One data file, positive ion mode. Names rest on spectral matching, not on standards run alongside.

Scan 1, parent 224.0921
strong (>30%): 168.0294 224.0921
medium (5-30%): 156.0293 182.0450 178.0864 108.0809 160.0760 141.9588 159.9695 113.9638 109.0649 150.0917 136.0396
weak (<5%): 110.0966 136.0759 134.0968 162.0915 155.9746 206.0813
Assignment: The ion is C11H14NO4+. Retention time: 7.3 min.
Peak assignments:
108.0809: C7H10N+
109.0649: C7H9O+
110.0966: C7H12N+
136.0396: C7H6NO2+
150.0917: C9H12NO+
156.0293: C6H6NO4+
160.0760: C10H10NO+
168.0294: C7H6NO4+
178.0864: C10H12NO2+
182.0450: C8H8NO4+
224.0921: precursor

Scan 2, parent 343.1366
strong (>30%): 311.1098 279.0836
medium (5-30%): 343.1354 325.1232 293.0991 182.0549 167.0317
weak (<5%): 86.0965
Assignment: Ion C14H24NaO8+, likely [M+Na]+ of C14H24O8; structure open. Retention time: 7.2 min.
Peak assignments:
167.0317: C6H8NaO4+
311.1098: C13H20NaO7+
343.1354: precursor

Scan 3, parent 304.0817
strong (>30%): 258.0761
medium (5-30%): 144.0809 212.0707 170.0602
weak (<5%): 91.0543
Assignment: Ion C15H14NO6+, likely [M+H]+ of C15H13NO6; structure open. Retention time: 7.6 min.
Peak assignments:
144.0809: C10H10N+
170.0602: C11H8NO+
212.0707: C13H10NO2+
258.0761: C14H12NO4+

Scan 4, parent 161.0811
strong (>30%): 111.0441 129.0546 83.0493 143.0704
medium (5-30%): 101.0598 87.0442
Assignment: Ion C7H13O4+, likely [M+H]+ of C7H12O4; structure open. Retention time: 7.4 min.
Peak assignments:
83.0493: C5H7O+
87.0442: C4H7O2+
101.0598: C5H9O2+
111.0441: C6H7O2+
129.0546: C6H9O3+
143.0704: C7H11O3+
Structure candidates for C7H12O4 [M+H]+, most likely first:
Methyl hexanedioate, COC(=O)CCCCC(=O)O (13%)
pimelic acid, O=C(O)CCCCCC(=O)O (5%)
something else (82%)

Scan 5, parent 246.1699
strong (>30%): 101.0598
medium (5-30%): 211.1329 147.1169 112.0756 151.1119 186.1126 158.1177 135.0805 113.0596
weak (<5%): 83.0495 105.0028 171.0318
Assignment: The ion is C12H24NO4+. Retention time: 7.0 min.
Peak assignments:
83.0495: C5H7O+
101.0598: C5H9O2+
113.0596: C6H9O2+
135.0805: C9H11O+
147.1169: C11H15+
151.1119: C10H15O+
158.1177: C8H16NO2+
186.1126: C9H16NO3+
211.1329: C12H19O3+

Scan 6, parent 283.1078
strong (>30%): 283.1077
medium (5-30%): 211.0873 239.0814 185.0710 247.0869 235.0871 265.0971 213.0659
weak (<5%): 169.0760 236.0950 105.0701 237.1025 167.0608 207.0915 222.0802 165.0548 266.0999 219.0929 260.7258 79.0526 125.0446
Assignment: Ion C16H15N2O3+, likely [M+H]+ of C16H14N2O3; structure open. Retention time: 7.2 min.
Peak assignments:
105.0701: C8H9+
165.0548: C9H9O3+
167.0608: C11H7N2+
169.0760: C11H9N2+
185.0710: C11H9N2O+
207.0915: C14H11N2+
211.0873: C13H11N2O+
213.0659: C12H9N2O2+
235.0871: C15H11N2O+
237.1025: C15H13N2O+
239.0814: C14H11N2O2+
247.0869: C16H11N2O+
265.0971: C16H13N2O2+
283.1077: precursor

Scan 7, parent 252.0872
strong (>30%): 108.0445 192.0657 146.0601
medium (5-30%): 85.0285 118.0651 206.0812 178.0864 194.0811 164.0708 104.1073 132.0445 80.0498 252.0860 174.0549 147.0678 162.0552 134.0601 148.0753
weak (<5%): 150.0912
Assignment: Ion C12H14NO5+, likely [M+H]+ of C12H13NO5; structure open. Retention time: 7.5 min.
Peak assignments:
80.0498: C5H6N+
85.0285: C4H5O2+
108.0445: C6H6NO+
118.0651: C8H8N+
132.0445: C8H6NO+
134.0601: C8H8NO+
146.0601: C9H8NO+
148.0753: C9H10NO+
150.0912: C9H12NO+
162.0552: C9H8NO2+
164.0708: C9H10NO2+
174.0549: C10H8NO2+
178.0864: C10H12NO2+
192.0657: C10H10NO3+
194.0811: C10H12NO3+
206.0812: C11H12NO3+
252.0860: precursor

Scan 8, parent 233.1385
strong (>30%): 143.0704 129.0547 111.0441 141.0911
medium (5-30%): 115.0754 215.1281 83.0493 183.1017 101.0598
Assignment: Ion C11H21O5+, likely [M+H]+ of C11H20O5; structure open. Retention time: 7.4 min.
Peak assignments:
83.0493: C5H7O+
101.0598: C5H9O2+
111.0441: C6H7O2+
115.0754: C6H11O2+
129.0547: C6H9O3+
141.0911: C8H13O2+
143.0704: C7H11O3+
183.1017: C10H15O3+
215.1281: C11H19O4+

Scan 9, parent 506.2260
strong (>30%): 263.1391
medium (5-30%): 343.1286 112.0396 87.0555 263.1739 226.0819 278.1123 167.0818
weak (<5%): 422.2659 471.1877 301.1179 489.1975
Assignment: Ion C23H32N5O8+, likely [M+H]+ of C23H31N5O8; structure open. Retention time: 7.1 min.
Peak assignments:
87.0555: C3H7N2O+
112.0396: C5H6NO2+
167.0818: C8H11N2O2+
226.0819: C9H12N3O4+
263.1391: C14H19N2O3+
278.1123: C13H16N3O4+
343.1286: C18H19N2O5+
Structure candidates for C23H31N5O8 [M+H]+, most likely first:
CC(=O)NC(CO)C(=O)NC(CC(N)=O)C(=O)N1CCCC1C(=O)NC(Cc1ccccc1)C(=O)O (in silico) (16%)
something else (84%)

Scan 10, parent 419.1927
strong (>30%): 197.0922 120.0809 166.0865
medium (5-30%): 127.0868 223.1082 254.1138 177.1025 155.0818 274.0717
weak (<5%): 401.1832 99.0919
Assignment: Ion C20H27N4O6+, likely [M+H]+ of C20H26N4O6; structure open. Retention time: 7.5 min.
Peak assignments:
120.0809: C8H10N+
127.0868: C6H11N2O+
155.0818: C7H11N2O2+
166.0865: C9H12NO2+
177.1025: C10H13N2O+
197.0922: C9H13N2O3+
223.1082: C11H15N2O3+
254.1138: C11H16N3O4+
274.0717: C14H12NO5+

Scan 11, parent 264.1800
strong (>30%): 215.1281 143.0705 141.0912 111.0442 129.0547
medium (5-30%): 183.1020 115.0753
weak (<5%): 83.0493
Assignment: Ion C12H26NO5+, likely [M+NH4]+ of C12H22O5; structure open. Retention time: 7.4 min.
Peak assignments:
83.0493: C5H7O+
111.0442: C6H7O2+
115.0753: C6H11O2+
129.0547: C6H9O3+
141.0912: C8H13O2+
143.0705: C7H11O3+
183.1020: C10H15O3+
215.1281: C11H19O4+

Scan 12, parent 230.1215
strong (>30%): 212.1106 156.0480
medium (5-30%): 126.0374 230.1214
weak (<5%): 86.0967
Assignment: The ion is C11H20NO2S+. Retention time: 7.3 min.
Peak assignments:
126.0374: C6H8NS+
156.0480: C7H10NOS+
212.1106: C11H18NOS+
230.1214: precursor

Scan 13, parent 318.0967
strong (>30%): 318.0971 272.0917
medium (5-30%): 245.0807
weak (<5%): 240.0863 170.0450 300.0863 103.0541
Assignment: Ion C16H16NO6+, likely [M+H]+ of C16H15NO6; structure open. Retention time: 7.1 min.
Peak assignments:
170.0450: C7H8NO4+
245.0807: C14H13O4+
272.0917: C15H14NO4+
300.0863: C16H14NO5+
318.0971: precursor

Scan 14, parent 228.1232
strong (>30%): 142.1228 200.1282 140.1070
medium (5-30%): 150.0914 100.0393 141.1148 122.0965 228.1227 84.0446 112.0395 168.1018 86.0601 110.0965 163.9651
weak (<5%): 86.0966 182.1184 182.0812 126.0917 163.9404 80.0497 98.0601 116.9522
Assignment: The ion is C11H18NO4+. Retention time: 7.3 min.
Peak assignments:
84.0446: C4H6NO+
86.0601: C4H8NO+
86.0966: C5H12N+
100.0393: C4H6NO2+
110.0965: C7H12N+
112.0395: C5H6NO2+
122.0965: C8H12N+
126.0917: C7H12NO+
140.1070: C8H14NO+
142.1228: C8H16NO+
150.0914: C9H12NO+
168.1018: C9H14NO2+
182.0812: C9H12NO3+
182.1184: C10H16NO2+
200.1282: C10H18NO3+
228.1227: precursor

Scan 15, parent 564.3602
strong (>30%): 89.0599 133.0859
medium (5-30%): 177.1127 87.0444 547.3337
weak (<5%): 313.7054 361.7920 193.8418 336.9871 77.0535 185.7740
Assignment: C24H50O13, [M+NH4]+: dodecaethylene glycol or an isomer (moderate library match). OCCOCCOCCOCCOCCOCCOCCOCCOCCOCCOCCOCCO. Belongs to Organic oxygen compounds / Organooxygen compounds. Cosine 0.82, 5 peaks. Retention time: 7.4 min.
Peak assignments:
87.0444: C4H7O2+
89.0599: C4H9O2+
133.0859: C6H13O3+
177.1127: C8H17O4+
547.3337: C24H51O13+

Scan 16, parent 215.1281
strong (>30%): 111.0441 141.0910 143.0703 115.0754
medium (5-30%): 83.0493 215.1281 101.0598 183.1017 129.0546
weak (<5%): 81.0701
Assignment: The ion is C11H19O4+. May be an in-source fragment of scan 11. Retention time: 7.4 min.
Peak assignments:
81.0701: C6H9+
83.0493: C5H7O+
101.0598: C5H9O2+
111.0441: C6H7O2+
115.0754: C6H11O2+
129.0546: C6H9O3+
141.0910: C8H13O2+
143.0703: C7H11O3+
183.1017: C10H15O3+
215.1281: precursor

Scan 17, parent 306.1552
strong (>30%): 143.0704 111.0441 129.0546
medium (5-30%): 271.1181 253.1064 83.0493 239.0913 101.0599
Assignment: Ion C13H24NO7+, likely [M+NH4]+ of C13H20O7; structure open. Retention time: 7.0 min.
Peak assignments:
83.0493: C5H7O+
101.0599: C5H9O2+
111.0441: C6H7O2+
129.0546: C6H9O3+
143.0704: C7H11O3+
239.0913: C12H15O5+
253.1064: C13H17O5+
271.1181: C13H19O6+

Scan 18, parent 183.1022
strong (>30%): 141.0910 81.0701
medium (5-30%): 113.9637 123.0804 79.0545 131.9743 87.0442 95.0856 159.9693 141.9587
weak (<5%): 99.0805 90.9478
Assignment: The ion is C10H15O3+. Retention time: 7.0 min.
Peak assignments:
79.0545: C6H7+
81.0701: C6H9+
87.0442: C4H7O2+
95.0856: C7H11+
99.0805: C6H11O+
123.0804: C8H11O+
141.0910: C8H13O2+

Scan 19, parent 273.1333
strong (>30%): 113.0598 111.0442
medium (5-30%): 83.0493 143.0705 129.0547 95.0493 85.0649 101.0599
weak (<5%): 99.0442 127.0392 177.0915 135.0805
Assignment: Ion formula probably C13H21O6+. Retention time: 7.5 min.
Peak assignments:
83.0493: C5H7O+
85.0649: C5H9O+
95.0493: C6H7O+
99.0442: C5H7O2+
101.0599: C5H9O2+
111.0442: C6H7O2+
113.0598: C6H9O2+
127.0392: C6H7O3+
129.0547: C6H9O3+
143.0705: C7H11O3+

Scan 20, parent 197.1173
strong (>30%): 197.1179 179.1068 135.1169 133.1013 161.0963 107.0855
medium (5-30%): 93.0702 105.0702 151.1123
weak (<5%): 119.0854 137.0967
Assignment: Level 2: Loliolide | C11H16O3 | [M+H]+ | CC1(C)CC(O)CC2(C)OC(=O)C=C12. Compound class: Organoheterocyclic compounds / Benzofurans. Retention time: 7.3 min.
Peak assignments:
93.0702: C7H9+
105.0702: C8H9+
107.0855: C8H11+
119.0854: C9H11+
133.1013: C10H13+
135.1169: C10H15+
137.0967: C9H13O+
151.1123: C10H15O+
161.0963: C11H13O+
179.1068: C11H15O2+
197.1179: precursor

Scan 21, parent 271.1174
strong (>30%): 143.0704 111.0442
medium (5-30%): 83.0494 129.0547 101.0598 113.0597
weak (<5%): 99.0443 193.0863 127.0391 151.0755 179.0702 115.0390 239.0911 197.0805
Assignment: Ion formula probably C13H19O6+. Retention time: 7.5 min.
Peak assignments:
83.0494: C5H7O+
99.0443: C5H7O2+
101.0598: C5H9O2+
111.0442: C6H7O2+
113.0597: C6H9O2+
129.0547: C6H9O3+
143.0704: C7H11O3+

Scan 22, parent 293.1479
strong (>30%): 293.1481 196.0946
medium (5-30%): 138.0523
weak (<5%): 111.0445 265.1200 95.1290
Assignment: The ion is C13H22N2NaO4+. Retention time: 7.1 min.
Peak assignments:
111.0445: C6H7O2+
138.0523: C5H9NNaO2+
196.0946: C8H15NNaO3+
293.1481: precursor
Structure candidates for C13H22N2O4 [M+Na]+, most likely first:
CC(=O)NC(CC(C)C)C(=O)N1CCCC1C(=O)O (35%)
CCC(C)C(=O)NC(C)C(=O)N1CCCC1C(=O)O (in silico) (4%)
something else (61%)

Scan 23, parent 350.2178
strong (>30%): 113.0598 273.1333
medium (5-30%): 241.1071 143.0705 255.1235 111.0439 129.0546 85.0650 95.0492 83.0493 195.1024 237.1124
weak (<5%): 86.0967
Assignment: Ion C16H32NO7+, likely [M+NH4]+ of C16H28O7; structure open. Retention time: 7.5 min.
Peak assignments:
83.0493: C5H7O+
85.0650: C5H9O+
95.0492: C6H7O+
111.0439: C6H7O2+
113.0598: C6H9O2+
129.0546: C6H9O3+
143.0705: C7H11O3+
237.1124: C13H17O4+
255.1235: C13H19O5+
273.1333: C13H21O6+

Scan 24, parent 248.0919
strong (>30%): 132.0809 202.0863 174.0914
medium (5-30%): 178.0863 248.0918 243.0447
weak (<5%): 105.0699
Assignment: Ion C13H14NO4+, likely [M+H]+ of C13H13NO4; structure open. Retention time: 7.1 min.
Peak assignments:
105.0699: C8H9+
132.0809: C9H10N+
174.0914: C11H12NO+
178.0863: C10H12NO2+
202.0863: C12H12NO2+
248.0918: precursor

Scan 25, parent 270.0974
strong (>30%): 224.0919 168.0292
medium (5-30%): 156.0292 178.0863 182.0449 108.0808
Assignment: Ion C12H16NO6+, likely [M+H]+ of C12H15NO6; structure open. Likely class: Carboxylic acids and derivatives. Retention time: 7.3 min.
Peak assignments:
108.0808: C7H10N+
156.0292: C6H6NO4+
168.0292: C7H6NO4+
178.0863: C10H12NO2+
182.0449: C8H8NO4+
224.0919: C11H14NO4+
Structure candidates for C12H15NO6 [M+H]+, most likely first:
CC(C)CC(NC(=O)c1ccc(C(=O)O)o1)C(=O)O (in silico) (9%)
CC(C)CC(C(=O)O)N1C(=O)C=C(C(=O)O)CC1=O (7%)
CC(C)CC(NC(=O)c1cc(=O)c(O)co1)C(=O)O (in silico) (7%)
something else (77%)

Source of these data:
Organism or sample type: Serratia plymuthica
Instrument: Q-Exactive
Preparation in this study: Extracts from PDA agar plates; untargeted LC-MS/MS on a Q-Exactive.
Treatment: monoculture
Medium: PDA agar
Data set: Fusarium - Serratia Interaction
